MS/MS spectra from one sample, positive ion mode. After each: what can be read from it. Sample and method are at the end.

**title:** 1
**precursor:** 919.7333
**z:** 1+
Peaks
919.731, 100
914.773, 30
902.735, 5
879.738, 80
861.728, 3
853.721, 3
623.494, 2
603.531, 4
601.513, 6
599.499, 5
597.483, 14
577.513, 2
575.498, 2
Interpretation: Best ion formula, uncertain: C57H100NaO7+. Observed at 551 s.

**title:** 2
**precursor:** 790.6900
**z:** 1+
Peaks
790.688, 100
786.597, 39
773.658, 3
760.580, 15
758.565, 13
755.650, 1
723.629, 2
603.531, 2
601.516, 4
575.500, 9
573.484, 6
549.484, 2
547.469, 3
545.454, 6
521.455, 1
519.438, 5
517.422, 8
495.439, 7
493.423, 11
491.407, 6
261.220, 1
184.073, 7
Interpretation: Lipid: TG 46:3 (C49H88O6, [M+NH4]+). Observed at 583 s.
Assigned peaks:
790.688 precursor
773.658 C49H89O6+ (loss of NH3)
723.629 C48H83O4+ (loss of CH9NO2)
603.531 C39H71O4+
601.516 C39H69O4+
575.500 C37H67O4+
573.484 C37H65O4+
549.484 C35H65O4+
547.469 C35H63O4+
545.454 C35H61O4+
519.438 C33H59O4+
517.422 C33H57O4+
495.439 C31H59O4+
493.423 C31H57O4+
491.407 C31H55O4+

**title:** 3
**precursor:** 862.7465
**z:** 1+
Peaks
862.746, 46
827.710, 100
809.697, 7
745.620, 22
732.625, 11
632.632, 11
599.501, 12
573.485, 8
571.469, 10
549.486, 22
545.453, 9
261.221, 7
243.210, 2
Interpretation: Composition C53H100NO7+; not identified further. (p = 0.94). Observed at 541 s.
Assigned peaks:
862.746 precursor
827.710 C53H95O6+ (loss of H2O + NH3)
809.697 C53H93O5+ (loss of 2 H2O + NH3)
632.632 C42H82NO2+
573.485 C37H65O4+
549.486 C35H65O4+
545.453 C35H61O4+
261.221 C18H29O+

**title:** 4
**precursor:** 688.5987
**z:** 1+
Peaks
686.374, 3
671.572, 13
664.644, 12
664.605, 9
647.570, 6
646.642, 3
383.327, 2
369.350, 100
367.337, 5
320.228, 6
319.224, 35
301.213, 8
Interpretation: Level 3: CE 20:5 | C47H74O2 | [M+NH4]+. Observed at 555 s.
Assigned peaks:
671.572 C47H75O2+ (loss of NH3)
647.570 C45H75O2+ (loss of C2H3N)
369.350 C27H45+
367.337 C27H43+

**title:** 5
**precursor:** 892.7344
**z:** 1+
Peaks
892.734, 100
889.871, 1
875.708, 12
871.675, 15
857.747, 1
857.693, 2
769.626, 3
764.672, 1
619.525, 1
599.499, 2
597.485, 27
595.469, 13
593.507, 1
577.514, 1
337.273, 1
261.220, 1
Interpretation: Lipid: TG 54:8 (C57H94O6, [M+NH4]+). Observed at 581 s.
Assigned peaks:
892.734 precursor
875.708 C57H95O6+ (loss of NH3)
857.693 C57H93O5+ (loss of H2O + NH3)
769.626 C49H85O6+
619.525 C39H71O5+
599.499 C39H67O4+
597.485 C39H65O4+
595.469 C39H63O4+
261.220 C18H29O+

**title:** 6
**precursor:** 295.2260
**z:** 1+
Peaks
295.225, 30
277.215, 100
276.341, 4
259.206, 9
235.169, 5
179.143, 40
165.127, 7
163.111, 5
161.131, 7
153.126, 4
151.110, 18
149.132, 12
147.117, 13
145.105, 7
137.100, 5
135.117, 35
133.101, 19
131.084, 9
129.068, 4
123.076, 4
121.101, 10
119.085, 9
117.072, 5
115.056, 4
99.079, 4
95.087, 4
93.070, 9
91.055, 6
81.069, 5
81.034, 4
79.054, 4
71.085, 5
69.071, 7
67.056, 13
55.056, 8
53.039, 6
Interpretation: Composition C18H31O3+; not identified further. (p = 1.00). Observed at 570 s.
Assigned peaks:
295.225 precursor
277.215 C18H29O2+ (loss of H2O)
259.206 C18H27O+ (loss of 2 H2O)
235.169 C15H23O2+ (loss of C3H8O)
179.143 C12H19O+
165.127 C11H17O+
163.111 C11H15O+
161.131 C12H17+
149.132 C11H17+
147.117 C11H15+
135.117 C10H15+
133.101 C10H13+
129.068 C10H9+
121.101 C9H13+
119.085 C9H11+
99.079 C6H11O+
95.087 C7H11+
93.070 C7H9+
91.055 C7H7+
81.069 C6H9+
71.085 C5H11+
69.071 C5H9+
53.039 C4H5+

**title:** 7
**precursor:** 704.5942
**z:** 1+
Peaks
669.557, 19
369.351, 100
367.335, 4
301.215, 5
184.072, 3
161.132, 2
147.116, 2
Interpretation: [M+NH4]+ of CE 20:5;O, C47H74O3. (p = 0.94). Observed at 544 s.
Assigned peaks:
669.557 C47H73O2+ (loss of H2O + NH3)
369.351 C27H45+
301.215 C20H29O2+

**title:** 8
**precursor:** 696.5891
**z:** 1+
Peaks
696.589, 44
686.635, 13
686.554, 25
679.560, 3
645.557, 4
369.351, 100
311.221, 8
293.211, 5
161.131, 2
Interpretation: Likely formula C45H74O4 ([M+NH4]+, ion C45H78NO4+). (p = 0.95). Observed at 547 s.
Assigned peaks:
696.589 precursor
369.351 C27H45+
311.221 C18H31O4+
293.211 C18H29O3+

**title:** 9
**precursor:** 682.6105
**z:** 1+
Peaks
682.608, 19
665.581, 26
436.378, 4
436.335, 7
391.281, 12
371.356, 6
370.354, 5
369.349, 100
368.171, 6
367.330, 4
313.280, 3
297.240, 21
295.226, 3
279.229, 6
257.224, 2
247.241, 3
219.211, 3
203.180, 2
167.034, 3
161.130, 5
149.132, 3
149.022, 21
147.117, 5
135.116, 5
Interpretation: [M+NH4]+ of CE 18:2;O, C45H76O3. (p = 0.93). Observed at 583 s.
Assigned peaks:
682.608 precursor
665.581 C45H77O3+ (loss of NH3)
436.378 C27H50NO3+
369.349 C27H45+
297.240 C18H33O3+
149.022 C8H5O3+
147.117 C11H15+
135.116 C10H15+

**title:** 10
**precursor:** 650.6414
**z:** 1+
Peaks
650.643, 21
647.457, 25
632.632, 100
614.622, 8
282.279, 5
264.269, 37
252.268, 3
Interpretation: Level 3: Cer 18:1;O2/24:0 | C42H83NO3 | [M+H]+. Double-bond positions are not determined. Observed at 540 s.
Assigned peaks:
650.643 precursor
632.632 C42H82NO2+ (loss of H2O)
614.622 C42H80NO+ (loss of 2 H2O)
282.279 C18H36NO+
264.269 C18H34N+

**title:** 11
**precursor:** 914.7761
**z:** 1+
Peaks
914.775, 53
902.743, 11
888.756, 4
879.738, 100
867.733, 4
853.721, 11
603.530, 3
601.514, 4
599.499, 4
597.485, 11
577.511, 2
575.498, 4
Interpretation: Likely formula C57H100O7 ([M+NH4]+, ion C57H104NO7+). Class: Glycerolipids. (p = 0.96). Observed at 551 s.
Assigned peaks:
914.775 precursor
888.756 C55H102NO7+ (loss of C2H2)
879.738 C57H99O6+ (loss of H2O + NH3)
853.721 C55H97O6+ (loss of C2H7NO)
599.499 C39H67O4+
597.485 C39H65O4+

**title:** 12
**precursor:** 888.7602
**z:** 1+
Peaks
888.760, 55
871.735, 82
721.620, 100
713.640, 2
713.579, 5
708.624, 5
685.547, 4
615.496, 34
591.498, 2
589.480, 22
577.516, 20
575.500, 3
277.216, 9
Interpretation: Composition C55H102NO7+; not identified further. Class: Glycerolipids. (p = 0.96). Observed at 571 s.
Assigned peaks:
888.760 precursor
871.735 C55H99O7+ (loss of NH3)
615.496 C39H67O5+
589.480 C37H65O5+
577.516 C37H69O4+
277.216 C18H29O2+

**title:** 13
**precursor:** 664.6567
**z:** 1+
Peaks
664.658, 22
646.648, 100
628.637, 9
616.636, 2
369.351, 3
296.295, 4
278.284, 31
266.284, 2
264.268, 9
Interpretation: Composition C43H86NO3+; not identified further. Class: Sphingolipids. (p = 1.00). Observed at 544 s.
Assigned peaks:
664.658 precursor
646.648 C43H84NO2+ (loss of H2O)
628.637 C43H82NO+ (loss of 2 H2O)
296.295 C19H38NO+
278.284 C19H36N+
264.268 C18H34N+

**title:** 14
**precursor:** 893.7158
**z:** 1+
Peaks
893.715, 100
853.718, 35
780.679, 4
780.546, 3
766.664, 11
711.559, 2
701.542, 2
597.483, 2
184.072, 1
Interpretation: Best ion formula, uncertain: C55H98NaO7+. Observed at 548 s.
Assigned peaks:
893.715 precursor
711.559 C45H75O6+

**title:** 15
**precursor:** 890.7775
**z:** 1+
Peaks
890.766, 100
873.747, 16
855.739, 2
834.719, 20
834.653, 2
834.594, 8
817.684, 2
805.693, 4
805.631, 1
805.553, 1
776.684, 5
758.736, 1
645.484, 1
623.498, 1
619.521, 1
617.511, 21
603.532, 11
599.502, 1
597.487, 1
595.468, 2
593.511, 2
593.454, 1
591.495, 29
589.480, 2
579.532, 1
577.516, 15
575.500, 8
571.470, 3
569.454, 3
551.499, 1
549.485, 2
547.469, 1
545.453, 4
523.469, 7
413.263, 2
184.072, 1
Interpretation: Composition C55H104NO7+; not identified further. (p = 0.99). Observed at 579 s.
Assigned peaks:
873.747 C55H101O7+ (loss of NH3)
855.739 C55H99O6+ (loss of H2O + NH3)
834.719 C51H96NO7+ (loss of C4H8)
817.684 C51H93O7+ (loss of C4H11N)
805.693 C50H93O7+ (loss of C5H11N)
776.684 C52H90NO3+
758.736 C50H96NO3+
617.511 C39H69O5+
603.532 C39H71O4+
593.511 C37H69O5+
591.495 C37H67O5+
589.480 C37H65O5+
579.532 C37H71O4+
577.516 C37H69O4+
575.500 C37H67O4+
549.485 C35H65O4+
545.453 C35H61O4+
523.469 C33H63O4+

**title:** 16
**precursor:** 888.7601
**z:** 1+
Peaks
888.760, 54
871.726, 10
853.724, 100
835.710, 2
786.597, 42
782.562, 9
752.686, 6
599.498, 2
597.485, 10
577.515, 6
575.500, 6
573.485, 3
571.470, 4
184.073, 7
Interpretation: Likely formula C55H98O7 ([M+NH4]+, ion C55H102NO7+). Class: Glycerolipids. (p = 0.94). Observed at 551 s.
Assigned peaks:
888.760 precursor
853.724 C55H97O6+ (loss of H2O + NH3)
752.686 C50H90NO3+
577.515 C37H69O4+
575.500 C37H67O4+

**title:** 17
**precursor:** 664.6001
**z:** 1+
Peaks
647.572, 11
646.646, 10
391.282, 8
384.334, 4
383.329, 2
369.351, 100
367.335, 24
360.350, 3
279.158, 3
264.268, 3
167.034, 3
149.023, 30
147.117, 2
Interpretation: cholesteryl ester; CE 18:3; C45H74O2; [M+NH4]+. Observed at 555 s.
Assigned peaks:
647.572 C45H75O2+ (loss of NH3)
369.351 C27H45+
367.335 C27H43+

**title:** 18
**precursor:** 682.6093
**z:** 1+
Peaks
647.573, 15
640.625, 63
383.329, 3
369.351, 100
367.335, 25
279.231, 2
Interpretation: [M+NH4]+ of CE 18:2;O, C45H76O3. (p = 0.92). Observed at 553 s.
Assigned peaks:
647.573 C45H75O2+ (loss of H2O + NH3)
369.351 C27H45+
367.335 C27H43+

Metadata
This injection: run type: pooled QC
Title: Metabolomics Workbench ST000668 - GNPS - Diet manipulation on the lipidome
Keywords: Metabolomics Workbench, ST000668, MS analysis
